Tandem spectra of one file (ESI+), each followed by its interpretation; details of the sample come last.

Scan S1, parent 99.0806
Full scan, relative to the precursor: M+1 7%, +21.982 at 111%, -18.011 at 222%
strong (>30%): 79.0547 81.0703 [C6H9+]
medium (5-30%): 53.0388 [C4H5+] 55.0546 [C4H7+] 57.0338 [C3H5O+] 57.9654 99.0809 [C6H11O+ (precursor)]
Annotation?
Likely formula C6H10O ([M+H]+, ion C6H11O+). Elutes at 18 s. CE 35.
Ranked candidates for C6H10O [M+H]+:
Cyclohexanone, O=C1CCCCC1: 21%
3-methylcyclopentanone, CC1CCC(=O)C1: 8%
4-hexen-3-one, CC=CC(=O)CC: 7%
other: 64%

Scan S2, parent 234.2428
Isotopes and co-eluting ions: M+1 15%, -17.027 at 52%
strong (>30%): 57.0702 [C4H9+] 59.0495 [C3H7O+] 71.0859 [C5H11+] 85.1017 [C6H13+]
medium (5-30%): 57.0338 [C3H5O+] 58.0372 61.9694 73.0286 102.0581
weak (<5%): 52.9661 136.1146
What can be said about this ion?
Likely formula C13H28O2 ([M+NH4]+, ion C13H32NO2+). Likely class: Organooxygen compounds. Elutes at 28 s. CE 35.

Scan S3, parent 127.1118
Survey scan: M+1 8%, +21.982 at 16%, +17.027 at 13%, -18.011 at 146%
strong (>30%): 57.0338 [C3H5O+] 67.0546 [C5H7+] 69.0701 [C5H9+] 71.0495 [C4H7O+] 81.0702 [C6H9+] 85.0652 [C5H9O+] 109.1018 [C8H13+]
medium (5-30%): 55.0546 [C4H7+] 71.0103 105.9542 127.1121 [C8H15O+ (precursor)]
Annotation?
Likely formula C8H14O ([M+H]+, ion C8H15O+). Elutes at 29 s. CE 35.

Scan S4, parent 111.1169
strong (>30%): 55.0545 [C4H7+] 69.0701 [C5H9+] 82.0123 93.0701 95.0492
Identity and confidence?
Composition C8H15+; not identified further. Elutes at 31 s. CE 35.

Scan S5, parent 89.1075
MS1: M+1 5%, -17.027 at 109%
strong (>30%): 72.0813 [C4H10N+]
medium (5-30%): 61.0288
What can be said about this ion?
Putrescine, NCCCCN; C4H12N2, [M+H]+. No standard was run. Likely class: Organonitrogen compounds. Elutes at 33 s. CE 35.
Ranked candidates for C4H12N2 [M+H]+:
Putrescine, NCCCCN: 93%
other: 7%

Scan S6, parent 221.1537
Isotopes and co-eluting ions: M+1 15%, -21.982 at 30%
strong (>30%): 55.0546 [C4H7+] 57.0702 [C4H9+] 67.0546 [C5H7+] 69.0702 [C5H9+] 81.0703 [C6H9+] 83.0860 [C6H11+] 91.0547 [C7H7+] 107.0860 [C8H11+] 109.1017 [C8H13+] 111.0810 [C7H11O+] 119.0860 [C9H11+] 121.0653 [C8H9O+] 133.1017 [C10H13+] 137.0967 [C9H13O+] 153.0916 [C9H13O2+] 165.0916 [C10H13O2+] 175.1488 [C13H19+] 193.1593 [C13H21O+] 221.1544 [C14H21O2+ (precursor)]
medium (5-30%): 79.0547 [C6H7+] 105.0704 [C8H9+] 109.0653 [C7H9O+]
What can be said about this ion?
Composition C14H21O2+; not identified further. Elutes at 44 s. CE 35.

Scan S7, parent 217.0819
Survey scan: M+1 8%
strong (>30%): 57.0703 [C4H9+] 59.0495 [C3H7O+] 69.0703 [C5H9+] 84.0448 [C4H6NO+] 106.0504 [C3H8NO3+]
medium (5-30%): 55.0544 [C4H7+] 60.0448 [C2H6NO+] 70.0656 [C4H8N+] 71.0860 [C5H11+] 85.1016 [C6H13+] 89.0600 [C4H9O2+] 111.1174
weak (<5%): 53.0068 66.9363 72.9189 88.0397 110.9483 143.9912 169.8717 198.2434 210.7850
Annotation?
Composition C8H13N2O5+; not identified further. Elutes at 50 s. CE 35.
Ranked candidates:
O=C1CCC(C(=O)NC(CO)C(=O)O)N1 as [M+H]+: 18%
H-glu-ser-oh, NC(CCC(=O)O)C(=O)NC(CO)C(=O)O as [M+H-H2O]+: 3%
other: 79%

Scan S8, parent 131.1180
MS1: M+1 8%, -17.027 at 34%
strong (>30%): 72.0812 [C4H10N+ from *CCCCN] 114.0919 [C6H12NO+]
medium (5-30%): 60.0448 [C2H6NO+] 72.0449 [C3H6NO+] 131.1185 [C6H15N2O+ (precursor)]
weak (<5%): 98.9847
What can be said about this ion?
N-acetylputrescine, CC(=O)NCCCCN; C6H14N2O, [M+H]+. No standard was run. Likely class: Carboximidic acids and derivatives. Elutes at 51 s. CE 35.
Ranked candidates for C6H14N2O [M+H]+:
N-acetylputrescine, CC(=O)NCCCCN: 100%
other: 0%

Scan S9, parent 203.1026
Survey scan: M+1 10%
strong (>30%): 70.0656 [C4H8N+]
medium (5-30%): 203.1036 [C8H15N2O4+ (precursor)]
weak (<5%): 57.0701 95.0857 156.9747
What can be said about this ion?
Composition C8H15N2O4+; not identified further. Likely class: Carboxylic acids and derivatives. Elutes at 52 s. CE 35.

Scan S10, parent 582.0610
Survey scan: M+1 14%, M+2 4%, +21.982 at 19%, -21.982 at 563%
strong (>30%): 158.0441 [C5H5N5Na+] 200.9333 250.0943 370.0541
medium (5-30%): 62.0225 94.8627 97.0287 [C5H5O2+] 119.0109 [C5H4NaO2+] 120.9666 136.0620 216.9880 [C5H7NaO6P+] 234.9990 253.0103 296.9544 314.9657 332.9755 357.7279 363.9856 450.0204 582.0634 [C15H23N5NaO14P2+ (precursor)]
What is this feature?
[M+Na]+ of C15H23N5O14P2: Adenosine 5'-diphosphoribose, Nc1ncnc2c1ncn2C1OC(COP(=O)(O)OP(=O)(O)OCC2OC(O)C(O)C2O)C(O)C1O, or an isomer much like it. Likely class: Purine nucleotides. Elutes at 53 s. CE 35.
Ranked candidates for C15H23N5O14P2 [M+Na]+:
Adenosine 5'-diphosphoribose, Nc1ncnc2c1ncn2C1OC(COP(=O)(O)OP(=O)(O)OCC2OC(O)C(O)C2O)C(O)C1O: 42%
other: 58%

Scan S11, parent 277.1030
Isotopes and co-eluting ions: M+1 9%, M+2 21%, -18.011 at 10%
strong (>30%): 84.0448 [C4H6NO+]
medium (5-30%): 57.0701 59.0495 71.0859 85.1015 102.0555 [C4H8NO2+] 130.0504 [C5H8NO3+] 148.0613 [C5H10NO4+] 235.1699 241.0828 [C10H13N2O5+] 259.0920
weak (<5%): 54.0458 56.0497 [C3H6N+] 56.9465 60.0528 61.0399 103.0571 176.8339 236.8465 260.0785 [C10H14NO7+]
Annotation?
Level 3: C10H16N2O7 | [M+H]+ | .gamma.-Glutamyl-L-glutamic Acid or isomer | NC(CCC(=O)NC(CCC(=O)O)C(=O)O)C(=O)O. Compound class: Carboxylic acids and derivatives. Elutes at 61 s. CE 35.

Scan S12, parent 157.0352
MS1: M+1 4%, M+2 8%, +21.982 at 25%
strong (>30%): 79.0218 [C2H7OS+]
medium (5-30%): 61.0110 [C2H5S+] 63.9982
Best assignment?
Composition C4H13O2S2+; not identified further. Elutes at 62 s. CE 35.

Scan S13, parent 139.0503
strong (>30%): 69.0339 [C4H5O+] 84.9601 93.0452 [C5H5N2+] 121.0402 [C6H5N2O+] 139.0509 [C6H7N2O2+ (precursor)]
medium (5-30%): 55.0546 [C4H7+] 56.9651 57.0702 66.0341 [C4H4N+] 69.0702 78.9973 79.0546 81.0703 82.0737 83.0496 [C5H7O+] 93.0702 95.0608 [C5H7N2+] 95.0858 96.0891 97.0080 97.0652 111.0238
Annotation?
Likely formula C6H6N2O2 ([M+H]+, ion C6H7N2O2+). Elutes at 85 s. CE 35.
Ranked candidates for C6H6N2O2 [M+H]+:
Urocanic acid, O=C(O)C=Cc1cnc[nH]1: 44%
2-(1H-pyrimidin-6-ylidene)acetic acid, O=C(O)C=C1C=CN=CN1: 10%
2-cyanoethyl-isoxazolin-5-one, N#CCCC1=NOC(=O)C1: 3%
1H-1,4-diazepine-7-carboxylic acid, O=C(O)C1=CC=NC=CN1: 3%
3-imino-4H-pyridine-2-carboxylic acid, N=C1CC=CN=C1C(=O)O: 3%
other: 37%

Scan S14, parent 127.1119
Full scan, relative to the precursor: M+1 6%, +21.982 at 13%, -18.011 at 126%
strong (>30%): 67.0546 [C5H7+] 69.0701 [C5H9+] 71.0494 [C4H7O+] 81.0702 [C6H9+] 109.1016 [C8H13+]
medium (5-30%): 55.0545 [C4H7+] 57.0337 [C3H5O+] 79.0545 [C6H7+] 85.0651 [C5H9O+] 111.0872
Which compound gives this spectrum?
Likely formula C8H14O ([M+H]+, ion C8H15O+). Elutes at 91 s. CE 35.

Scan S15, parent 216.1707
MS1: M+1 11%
strong (>30%): 100.0762 [C5H10NO+]
medium (5-30%): 216.1714 [C10H22N3O2+ (precursor)]
weak (<5%): 58.0654 72.0446 [C3H6NO+]
What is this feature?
Composition C10H22N3O2+; not identified further. Elutes at 95 s. CE 35.

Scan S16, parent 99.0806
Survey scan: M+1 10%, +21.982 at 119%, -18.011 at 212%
strong (>30%): 79.0547 81.0704 [C6H9+]
medium (5-30%): 53.0389 [C4H5+] 55.0544 [C4H7+] 57.0338 [C3H5O+] 75.0501 99.0809 [C6H11O+ (precursor)]
Best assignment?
Likely formula C6H10O ([M+H]+, ion C6H11O+). Elutes at 97 s. CE 35.
Ranked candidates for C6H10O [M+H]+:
Cyclohexanone, O=C1CCCCC1: 21%
3-methylcyclopentanone, CC1CCC(=O)C1: 8%
4-hexen-3-one, CC=CC(=O)CC: 7%
other: 64%

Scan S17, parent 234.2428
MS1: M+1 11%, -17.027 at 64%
strong (>30%): 57.0703 [C4H9+] 59.0495 [C3H7O+]
medium (5-30%): 57.0339 [C3H5O+] 71.0861 [C5H11+] 73.0289 85.1017 [C6H13+] 129.0808 135.0883 149.9839 150.0092
weak (<5%): 63.9243 120.0006 149.9672 149.9918 150.0256 185.8261 188.0924
Which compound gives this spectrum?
Likely formula C13H28O2 ([M+NH4]+, ion C13H32NO2+). Likely class: Organooxygen compounds. Elutes at 114 s. CE 35.

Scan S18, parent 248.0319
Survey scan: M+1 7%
strong (>30%): 94.0656 [C6H8N+] 150.0556 [C8H8NO2+ from *Cc1cnc(C)c(O)c1C=O]
medium (5-30%): 67.0546 [C5H7+] 106.0658 [C7H8N+] 122.0606 [C7H8NO+] 168.0663 [C8H10NO3+ from *OCc1cnc(C)c(O)c1C=O] 248.0330 [C8H11NO6P+ (precursor)]
weak (<5%): 65.0390 [C5H5+] 77.0390 95.0497 [C6H7O+] 230.0227 [C8H9NO5P+]
Identity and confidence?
C8H10NO6P, seen as [M+H]+. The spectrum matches Pyridoxal 5'-phosphate, Cc1ncc(COP(=O)(O)O)c(C=O)c1O (MSI level 2). Class: Pyridines and derivatives. Elutes at 119 s. CE 35.

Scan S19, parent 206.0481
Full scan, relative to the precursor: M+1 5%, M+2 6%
strong (>30%): 58.9952 [C2H3S+] 80.0498 [C5H6N+] 84.0446 [C4H6NO+] 85.0287 [C4H5O2+] 142.0328 [C6H8NOS+] 206.0488 [C7H12NO4S+ (precursor)]
medium (5-30%): 69.0702 [C5H9+] 73.0285 [C3H5O2+] 81.0703 [C6H9+] 88.0221 [C3H6NS+] 93.0705 [C7H9+] 95.0858 [C7H11+] 97.0110 [C5H5S+] 114.0376 [C5H8NS+] 116.0534 [C5H10NS+] 121.1018 189.0220 [C7H9O4S+]
What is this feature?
Composition C7H12NO4S+; not identified further. Likely class: Carboxylic acids and derivatives. Elutes at 137 s. CE 35.
Ranked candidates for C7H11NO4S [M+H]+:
4-[[(1R)-1-carboxy-2-sulfanylethyl]amino]but-2-enoic acid, O=C(O)C=CCNC(CS)C(=O)O: 30%
O=C(O)CCC1NC(C(=O)O)CS1 (in silico): 10%
other: 60%

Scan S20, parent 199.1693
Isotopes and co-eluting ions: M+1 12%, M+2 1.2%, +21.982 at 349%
strong (>30%): 69.0703 [C5H9+] 111.1174 [C8H15+]
medium (5-30%): 55.0546 [C4H7+] 74.0966 83.0858 [C6H11+]
weak (<5%): 57.0702 67.0545 71.0493 71.0858 81.0702 93.0700 100.0762 154.9459 168.9749 174.9858 184.9695
Annotation?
Composition C12H23O2+; not identified further. Elutes at 148 s. CE 35.

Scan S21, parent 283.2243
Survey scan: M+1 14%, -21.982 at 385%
strong (>30%): 283.2258 [C15H32NaO3+ (precursor)]
medium (5-30%): 55.0545 [C4H7+] 57.0702 [C4H9+] 63.9199 64.8883 69.0703 [C5H9+] 73.9449 83.0858 [C6H11+] 93.0705 [C7H9+] 95.0321 95.0857 [C7H11+] 97.1015 [C7H13+] 102.1054 107.0860 [C8H11+] 157.0066 215.7467
Which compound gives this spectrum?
Likely formula C15H32O3 ([M+Na]+, ion C15H32NaO3+). Likely class: Organooxygen compounds. This ion alone may not settle the call. Elutes at 160 s. CE 35.

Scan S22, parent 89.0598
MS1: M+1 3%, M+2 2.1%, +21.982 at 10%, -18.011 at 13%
strong (>30%): 61.0288 [C2H5O2+]
weak (<5%): 50.0686 53.0462 70.0654
Best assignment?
Composition C4H9O2+; not identified further. Elutes at 201 s. CE 35.

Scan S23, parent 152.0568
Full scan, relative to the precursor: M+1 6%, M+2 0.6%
strong (>30%): 152.0573 [C5H6N5O+ (precursor)]
medium (5-30%): 109.0515 [C4H5N4+] 110.0354 [C4H4N3O+] 128.0458 135.0307 [C5H3N4O+]
weak (<5%): 82.0369 120.0204 148.9095
What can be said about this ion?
Composition C5H6N5O+; not identified further. Likely class: Imidazopyrimidines. Elutes at 235 s. CE 35.

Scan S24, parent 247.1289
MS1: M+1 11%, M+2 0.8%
strong (>30%): 72.0813 [C4H10N+ valine immonium]
medium (5-30%): 55.0546 [C4H7+] 84.0448 [C4H6NO+] 130.0505 [C5H8NO3+] 148.0610 [C5H10NO4+ from *NC(CCC(=O)O)C(=O)O]
weak (<5%): 102.0554 [C4H8NO2+] 247.1294 [C10H19N2O5+ (precursor)]
What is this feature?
C10H18N2O5, seen as [M+H]+. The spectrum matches Val-Glu, CC(C)C(N)C(=O)NC(CCC(=O)O)C(=O)O (MSI level 2). Compound class: Carboxylic acids and derivatives. Elutes at 236 s. CE 35.

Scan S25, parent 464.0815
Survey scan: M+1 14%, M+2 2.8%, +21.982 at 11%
strong (>30%): 252.0737 [C9H10N5O4+ from *n1cnc2c(NC(CC(=O)O)C(=O)O)ncnc21]
medium (5-30%): 136.0623 [C5H6N5+ protonated adenine] 162.0780 [C7H8N5+] 192.0523 [C7H6N5O2+] 206.0680 [C8H8N5O2+] 234.0630 [C9H8N5O3+] 464.0834 [C14H19N5O11P+ (precursor)]
weak (<5%): 97.0288 [C5H5O2+] 188.0574 [C8H6N5O+]
Annotation?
2-[[9-[(2S,3S,4R,5R)-3,4-dihydroxy-5-(phosphonooxymethyl)oxolan-2-yl]purin-6-yl]amino]butanedioic acid, C14H18N5O11P, [M+H]+, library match (level 2). SMILES OC(=O)C(CC(=O)O)Nc1ncnc2c1ncn2C1OC(COP(=O)(O)O)C(O)C1O. Belongs to Nucleosides, nucleotides, and analogues > Purine nucleotides. Elutes at 253 s. CE 35.

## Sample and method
Sample origin: Vibrio cholerae
MS platform: Thermo Fusion Orbitrap
Strain: N16961 background
Material: bacterial cells
Method: rp pos
Sample: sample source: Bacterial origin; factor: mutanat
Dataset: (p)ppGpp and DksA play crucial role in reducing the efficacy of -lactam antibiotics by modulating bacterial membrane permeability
